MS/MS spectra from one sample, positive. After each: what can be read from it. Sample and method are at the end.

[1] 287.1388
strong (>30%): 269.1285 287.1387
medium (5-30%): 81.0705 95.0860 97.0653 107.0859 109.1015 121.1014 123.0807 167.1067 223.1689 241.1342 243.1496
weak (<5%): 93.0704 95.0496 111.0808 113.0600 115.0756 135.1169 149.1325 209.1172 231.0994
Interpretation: Likely formula C16H18N2O3 ([M+H]+, ion C16H19N2O3+). Estimated probability 0.97. RT 7.1 min.
Peak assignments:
  m/z 81.0705 C6H9+
  m/z 95.0860 C7H11+
  m/z 97.0653 C6H9O+
  m/z 107.0859 C8H11+
  m/z 109.1015 C8H13+
  m/z 167.1067 C10H15O2+
  m/z 241.1342 C15H17N2O+
  m/z 243.1496 C15H19N2O+
  m/z 269.1285 C16H17N2O2+
  m/z 287.1387 C16H19N2O3+ precursor

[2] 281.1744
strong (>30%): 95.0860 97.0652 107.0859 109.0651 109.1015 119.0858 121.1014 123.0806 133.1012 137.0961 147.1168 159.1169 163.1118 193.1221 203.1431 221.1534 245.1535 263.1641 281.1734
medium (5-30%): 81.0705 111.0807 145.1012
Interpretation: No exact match. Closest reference: 5-hydroxyculmorin, CC1(C)C(O)CCC2(C)C3C(O)CC2(C)C(O)C31 ([M+H-H2O]+ 237.1849), shifted by +43.9898 (+CO2). That gives C16H25O4+. Treat the relationship as a lead only. RT 7.4 min.
Peak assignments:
  m/z 81.0705 C6H9+
  m/z 95.0860 C7H11+
  m/z 97.0652 C6H9O+
  m/z 107.0859 C8H11+
  m/z 109.0651 C7H9O+
  m/z 109.1015 C8H13+
  m/z 111.0807 C7H11O+
  m/z 119.0858 C9H11+
  m/z 145.1012 C11H13+
  m/z 159.1169 C12H15+
  m/z 163.1118 C11H15O+
  m/z 193.1221 C12H17O2+
  m/z 221.1534 C14H21O2+
  m/z 245.1535 C16H21O2+
  m/z 263.1641 C16H23O3+
  m/z 281.1734 C16H25O4+ precursor

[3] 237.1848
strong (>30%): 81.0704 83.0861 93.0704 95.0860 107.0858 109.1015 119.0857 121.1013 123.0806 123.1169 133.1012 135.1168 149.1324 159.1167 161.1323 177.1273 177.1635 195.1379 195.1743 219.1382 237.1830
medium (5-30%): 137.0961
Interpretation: The ion is C15H25O2+. Estimated probability 1.00. RT 7.7 min.
Peak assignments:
  m/z 81.0704 C6H9+
  m/z 83.0861 C6H11+
  m/z 93.0704 C7H9+
  m/z 95.0860 C7H11+
  m/z 107.0858 C8H11+
  m/z 109.1015 C8H13+
  m/z 119.0857 C9H11+
  m/z 123.1169 C9H15+
  m/z 149.1324 C11H17+
  m/z 159.1167 C12H15+
  m/z 161.1323 C12H17+
  m/z 177.1273 C12H17O+
  m/z 177.1635 C13H21+
  m/z 195.1379 C12H19O2+
  m/z 195.1743 C13H23O+
  m/z 237.1830 C15H25O2+ precursor

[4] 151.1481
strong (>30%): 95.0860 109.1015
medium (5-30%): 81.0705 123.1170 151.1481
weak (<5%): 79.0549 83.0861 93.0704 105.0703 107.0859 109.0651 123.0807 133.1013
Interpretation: The ion is C11H19+. Estimated probability 1.00. RT 7.7 min.
Peak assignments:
  m/z 81.0705 C6H9+
  m/z 93.0704 C7H9+
  m/z 95.0860 C7H11+
  m/z 109.1015 C8H13+
  m/z 123.1170 C9H15+
  m/z 151.1481 C11H19+ precursor

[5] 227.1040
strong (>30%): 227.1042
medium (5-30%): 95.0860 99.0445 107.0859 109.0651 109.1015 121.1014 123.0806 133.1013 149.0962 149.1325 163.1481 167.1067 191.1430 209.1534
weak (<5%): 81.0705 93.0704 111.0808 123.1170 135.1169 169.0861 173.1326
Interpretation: The ion is C13H16NaO2+. This ion alone may not settle the call. Estimated probability 0.97. RT 7.8 min.
Peak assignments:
  m/z 81.0705 C6H9+
  m/z 93.0704 C7H9+
  m/z 95.0860 C7H11+
  m/z 99.0445 C5H7O2+
  m/z 107.0859 C8H11+
  m/z 109.0651 C7H9O+
  m/z 109.1015 C8H13+
  m/z 111.0808 C7H11O+
  m/z 123.1170 C9H15+
  m/z 149.0962 C10H13O+
  m/z 167.1067 C10H15O2+
  m/z 227.1042 C13H16NaO2+ precursor

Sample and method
Source given for the study: environmental samples
Mass spectrometer: Q Exactive
Material: seawater dissolved organic matter
Extract: PPL solid-phase extraction
Study: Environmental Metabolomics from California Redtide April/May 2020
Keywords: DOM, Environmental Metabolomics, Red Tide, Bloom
